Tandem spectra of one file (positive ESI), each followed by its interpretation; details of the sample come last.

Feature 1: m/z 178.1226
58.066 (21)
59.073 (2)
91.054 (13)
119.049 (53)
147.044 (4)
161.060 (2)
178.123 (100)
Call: Composition C11H16NO+; not identified further. Class: Benzene and substituted derivatives. RT 162 s.
Candidates for C11H16NO [M]+, with the chance of each: (3-formylphenyl)methyl-trimethylazanium, C[N+](C)(C)Cc1cccc(C=O)c1, p=0.31; (2-formylphenyl)methyl-trimethylazanium, C[N+](C)(C)Cc1ccccc1C=O, p=0.27; trimethyl(phenacyl)azanium, C[N+](C)(C)CC(=O)c1ccccc1, p=0.16; (4-formylphenyl)methyl-trimethylazanium, C[N+](C)(C)Cc1ccc(C=O)cc1, p=0.04; something else, p=0.22
Annotated peaks: 58.066: C3H8N+ loss of C8H8O; 91.054: C7H7+ loss of C4H9NO; 119.049: C8H7O+ loss of C3H9N; 178.123: C11H16NO+ (precursor)

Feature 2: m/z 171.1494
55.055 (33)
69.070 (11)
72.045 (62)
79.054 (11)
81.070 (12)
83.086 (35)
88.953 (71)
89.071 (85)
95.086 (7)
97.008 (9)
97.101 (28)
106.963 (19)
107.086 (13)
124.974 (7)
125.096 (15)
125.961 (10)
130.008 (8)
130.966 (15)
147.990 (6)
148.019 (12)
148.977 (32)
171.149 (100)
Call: Composition C9H19N2O+; not identified further. RT 164 s.
Candidates for C9H18N2O [M+H]+, with the chance of each: 3-Cyclohexyl-1,1-dimethylurea, CN(C)C(=O)NC1CCCCC1, p=0.36; something else, p=0.64
Annotated peaks: 55.055: C4H7+ loss of C5H12N2O; 69.070: C5H9+ loss of C4H10N2O; 72.045: C3H6NO+ loss of C6H13N; 79.054: C6H7+ loss of C3H12N2O; 81.070: C6H9+ loss of C3H10N2O; 83.086: C6H11+ loss of C3H8N2O; 89.071: C3H9N2O+ loss of C6H10; 95.086: C7H11+ loss of C2H8N2O; 97.101: C7H13+ loss of C2H6N2O; 107.086: C8H11+ loss of CH8N2O; 125.096: C8H13O+ loss of CH6N2; 171.149: C9H19N2O+ (precursor)

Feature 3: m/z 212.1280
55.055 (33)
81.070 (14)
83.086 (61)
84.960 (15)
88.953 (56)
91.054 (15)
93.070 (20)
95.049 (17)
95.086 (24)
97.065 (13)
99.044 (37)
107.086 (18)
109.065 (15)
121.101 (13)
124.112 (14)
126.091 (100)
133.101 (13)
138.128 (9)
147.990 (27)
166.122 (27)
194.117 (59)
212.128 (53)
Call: Best ion formula, uncertain: C11H18NO3+. RT 171 s.
Annotated peaks: 55.055: C4H7+ loss of C7H11NO3; 81.070: C6H9+ loss of C5H9NO3; 83.086: C6H11+ loss of C5H7NO3; 91.054: C7H7+ loss of C4H11NO3; 93.070: C7H9+ loss of C4H9NO3; 95.049: C6H7O+ loss of C5H11NO2; 95.086: C7H11+ loss of C4H7NO3; 97.065: C6H9O+ loss of C5H9NO2; 99.044: C5H7O2+ loss of C6H11NO; 107.086: C8H11+ loss of C3H7NO3; 109.065: C7H9O+ loss of C4H9NO2; 121.101: C9H13+ loss of C2H5NO3; 124.112: C8H14N+ loss of C3H4O3; 126.091: C7H12NO+ loss of C4H6O2; 133.101: C10H13+ loss of CH5NO3; 138.128: C9H16N+ loss of C2H2O3; 166.122: C10H16NO+ loss of CH2O2; 194.117: C11H16NO2+ loss of H2O; 212.128: C11H18NO3+ (precursor)

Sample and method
Sample origin: Homo sapiens
Acquired on: Q Exactive
Study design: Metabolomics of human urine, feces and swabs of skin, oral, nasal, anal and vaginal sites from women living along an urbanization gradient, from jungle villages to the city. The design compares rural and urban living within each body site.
This injection: material: feces; clinical group: healthy; extract: ethanol-water (9:1); method: C18 positive ESI, Q Exactive
Title: Amerindians UrbanizationGradient
Tags: feces, urine, skin, urban
Accession: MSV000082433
